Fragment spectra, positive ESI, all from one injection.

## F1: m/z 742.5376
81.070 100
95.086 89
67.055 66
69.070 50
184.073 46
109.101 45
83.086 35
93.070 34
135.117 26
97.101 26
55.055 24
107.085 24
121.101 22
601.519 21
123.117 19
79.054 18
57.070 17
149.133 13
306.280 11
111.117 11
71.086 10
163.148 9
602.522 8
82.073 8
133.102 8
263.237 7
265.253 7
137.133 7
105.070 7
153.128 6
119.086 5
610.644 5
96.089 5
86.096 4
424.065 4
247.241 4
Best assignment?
Ion formula C41H77NO8P+; adduct and structure open. Class: Glycerophospholipids. (p = 1.00). It comes off at 488 s.
Fragment ions: 601.519: C39H69O4+; 306.280: C20H36NO+; 265.253: C18H33O+; 263.237: C18H31O+; 247.241: C18H31+; 184.073: C5H15NO4P+; 163.148: C12H19+; 153.128: C10H17O+; 149.133: C11H17+; 137.133: C10H17+; 135.117: C10H15+; 133.102: C10H13+; 123.117: C9H15+; 121.101: C9H13+; 119.086: C9H11+; 111.117: C8H15+; 109.101: C8H13+; 107.085: C8H11+; 105.070: C8H9+; 97.101: C7H13+; 95.086: C7H11+; 93.070: C7H9+; 86.096: C5H12N+; 83.086: C6H11+; 81.070: C6H9+; 79.054: C6H7+; 71.086: C5H11+; 69.070: C5H9+; 67.055: C5H7+; 57.070: C4H9+; 55.055: C4H7+

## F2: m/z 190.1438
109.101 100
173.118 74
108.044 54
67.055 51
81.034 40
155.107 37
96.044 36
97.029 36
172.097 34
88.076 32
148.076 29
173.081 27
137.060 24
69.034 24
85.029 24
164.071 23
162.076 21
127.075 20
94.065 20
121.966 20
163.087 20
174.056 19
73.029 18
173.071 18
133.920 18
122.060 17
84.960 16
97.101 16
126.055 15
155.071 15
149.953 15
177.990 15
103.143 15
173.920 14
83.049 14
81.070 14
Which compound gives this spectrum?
Ion formula C9H20NO3+; adduct and structure open. (p = 0.97). It comes off at 534 s.
Fragment ions: 173.118: C9H17O3+; 155.107: C9H15O2+; 127.075: C7H11O2+; 109.101: C8H13+; 97.101: C7H13+; 97.029: C5H5O2+; 85.029: C4H5O2+; 83.049: C5H7O+; 81.070: C6H9+; 81.034: C5H5O+; 73.029: C3H5O2+; 69.034: C4H5O+; 67.055: C5H7+

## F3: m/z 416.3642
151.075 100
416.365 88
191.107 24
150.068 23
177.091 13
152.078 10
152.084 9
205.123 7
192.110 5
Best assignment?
No annotation. It comes off at 485 s.

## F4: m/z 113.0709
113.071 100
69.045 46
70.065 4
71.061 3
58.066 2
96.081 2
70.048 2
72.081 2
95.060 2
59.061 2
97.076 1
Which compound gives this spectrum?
Ion formula C5H9N2O+; adduct and structure open. (p = 1.00). It comes off at 487 s.
Fragment ions: 113.071: precursor; 71.061: C3H7N2+; 70.065: C4H8N+; 69.045: C3H5N2+; 58.066: C3H8N+

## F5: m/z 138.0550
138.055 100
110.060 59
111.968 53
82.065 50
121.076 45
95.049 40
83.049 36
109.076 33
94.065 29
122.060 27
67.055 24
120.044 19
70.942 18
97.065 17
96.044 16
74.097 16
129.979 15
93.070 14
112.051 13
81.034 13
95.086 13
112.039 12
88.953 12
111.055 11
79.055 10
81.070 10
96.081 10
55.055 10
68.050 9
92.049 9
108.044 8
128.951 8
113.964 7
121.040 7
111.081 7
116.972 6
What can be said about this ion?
Ion formula C7H8NO2+; adduct and structure open. (p = 0.99). It comes off at 593 s.
Fragment ions: 138.055: precursor; 120.044: C7H6NO+; 112.039: C5H6NO2+; 110.060: C6H8NO+; 108.044: C6H6NO+; 96.044: C5H6NO+; 95.049: C6H7O+; 94.065: C6H8N+; 92.049: C6H6N+; 83.049: C5H7O+; 82.065: C5H8N+; 81.034: C5H5O+; 79.055: C6H7+; 68.050: C4H6N+; 67.055: C5H7+; 55.055: C4H7+

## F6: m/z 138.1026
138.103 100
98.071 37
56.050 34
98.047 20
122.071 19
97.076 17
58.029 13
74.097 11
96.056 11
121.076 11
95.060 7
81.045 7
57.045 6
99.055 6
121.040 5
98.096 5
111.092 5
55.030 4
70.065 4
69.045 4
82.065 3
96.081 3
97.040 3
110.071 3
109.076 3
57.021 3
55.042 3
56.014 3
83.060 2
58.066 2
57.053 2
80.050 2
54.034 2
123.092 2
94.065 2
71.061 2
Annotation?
Ion formula C7H12N3+; adduct and structure open. (p = 0.98). It comes off at 486 s.
Fragment ions: 138.103: precursor; 122.071: C6H8N3+; 121.076: C7H9N2+; 111.092: C6H11N2+; 110.071: C5H8N3+; 109.076: C6H9N2+; 98.096: C6H12N+; 98.071: C4H8N3+; 97.076: C5H9N2+; 96.081: C6H10N+; 96.056: C4H6N3+; 95.060: C5H7N2+; 94.065: C6H8N+; 83.060: C4H7N2+; 82.065: C5H8N+; 81.045: C4H5N2+; 80.050: C5H6N+; 71.061: C3H7N2+; 70.065: C4H8N+; 69.045: C3H5N2+; 58.066: C3H8N+; 57.045: C2H5N2+; 56.050: C3H6N+; 55.030: C2H3N2+; 54.034: C3H4N+

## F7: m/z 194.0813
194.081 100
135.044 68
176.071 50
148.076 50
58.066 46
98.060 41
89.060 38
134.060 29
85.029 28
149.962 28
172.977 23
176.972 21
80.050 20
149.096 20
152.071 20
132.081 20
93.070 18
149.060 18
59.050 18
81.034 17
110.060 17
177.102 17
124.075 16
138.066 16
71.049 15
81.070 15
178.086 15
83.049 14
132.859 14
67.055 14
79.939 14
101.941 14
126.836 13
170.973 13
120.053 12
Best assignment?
Ion formula C10H12NO3+; adduct and structure open. (p = 0.98). It comes off at 523 s.
Fragment ions: 194.081: precursor; 176.071: C10H10NO2+; 152.071: C8H10NO2+; 149.060: C9H9O2+; 148.076: C9H10NO+; 135.044: C8H7O2+; 134.060: C8H8NO+; 132.081: C9H10N+; 124.075: C7H10NO+; 110.060: C6H8NO+; 98.060: C5H8NO+; 93.070: C7H9+; 89.060: C4H9O2+; 85.029: C4H5O2+; 83.049: C5H7O+; 81.070: C6H9+; 81.034: C5H5O+; 80.050: C5H6N+; 71.049: C4H7O+; 67.055: C5H7+; 59.050: C3H7O+; 58.066: C3H8N+

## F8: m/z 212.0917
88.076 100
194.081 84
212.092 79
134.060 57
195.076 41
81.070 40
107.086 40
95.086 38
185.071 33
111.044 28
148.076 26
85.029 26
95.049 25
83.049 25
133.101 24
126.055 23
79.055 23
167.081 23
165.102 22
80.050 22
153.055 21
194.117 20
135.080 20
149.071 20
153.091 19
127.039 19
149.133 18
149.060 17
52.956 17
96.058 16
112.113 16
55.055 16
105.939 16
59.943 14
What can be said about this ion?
No confident match or formula. It comes off at 577 s.

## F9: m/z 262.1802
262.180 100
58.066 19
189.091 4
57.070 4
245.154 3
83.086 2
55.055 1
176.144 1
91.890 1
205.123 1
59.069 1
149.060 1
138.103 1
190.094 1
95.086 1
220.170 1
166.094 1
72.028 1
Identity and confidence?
Ion formula C16H24NO2+; adduct and structure open. (p = 1.00). It comes off at 486 s.
Fragment ions: 262.180: precursor; 245.154: C16H21O2+; 220.170: C14H22NO+; 205.123: C13H17O2+; 189.091: C12H13O2+; 176.144: C12H18N+; 149.060: C9H9O2+; 95.086: C7H11+; 83.086: C6H11+; 58.066: C3H8N+; 57.070: C4H9+; 55.055: C4H7+

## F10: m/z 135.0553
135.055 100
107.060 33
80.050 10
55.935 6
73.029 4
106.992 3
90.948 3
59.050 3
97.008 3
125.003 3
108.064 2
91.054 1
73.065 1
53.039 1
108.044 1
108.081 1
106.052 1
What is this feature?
Ion formula C7H7N2O+; adduct and structure open. (p = 1.00). It comes off at 583 s.
Fragment ions: 135.055: precursor; 108.044: C6H6NO+; 107.060: C6H7N2+; 80.050: C5H6N+; 53.039: C4H5+

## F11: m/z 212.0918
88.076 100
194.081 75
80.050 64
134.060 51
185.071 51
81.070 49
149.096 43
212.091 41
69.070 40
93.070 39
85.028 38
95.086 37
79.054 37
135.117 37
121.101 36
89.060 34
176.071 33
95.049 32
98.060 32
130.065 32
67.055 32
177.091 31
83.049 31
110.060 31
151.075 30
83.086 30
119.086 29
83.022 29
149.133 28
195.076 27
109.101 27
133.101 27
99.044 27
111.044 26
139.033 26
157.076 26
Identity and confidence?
Unknown. It comes off at 543 s.

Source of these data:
Sample origin: Homo sapiens
Mass spectrometer: Q Exactive
Material: human milk
MassIVE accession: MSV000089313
